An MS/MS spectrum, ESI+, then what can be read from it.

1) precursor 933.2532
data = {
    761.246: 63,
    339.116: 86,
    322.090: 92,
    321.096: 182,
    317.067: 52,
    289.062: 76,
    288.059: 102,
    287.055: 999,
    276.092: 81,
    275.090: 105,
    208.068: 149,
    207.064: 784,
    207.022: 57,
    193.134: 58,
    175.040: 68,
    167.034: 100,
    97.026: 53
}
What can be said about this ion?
Ion formula C43H49O23+; adduct and structure open. Class: Flavonoids. Observed at 2.0 min.
Assigned peaks: 339.116 C27H15+ | 321.096 C16H17O7+ | 317.067 C16H13O7+ | 287.055 C15H11O6+ | 275.090 C15H15O5+ | 207.064 C11H11O4+ | 175.040 C10H7O3+ | 167.034 C8H7O4+

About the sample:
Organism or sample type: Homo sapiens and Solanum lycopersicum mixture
Instrument: maXis
Extract: 70/30 methanol/water, SPE Oasis HLB
Serum percent: 0
Material: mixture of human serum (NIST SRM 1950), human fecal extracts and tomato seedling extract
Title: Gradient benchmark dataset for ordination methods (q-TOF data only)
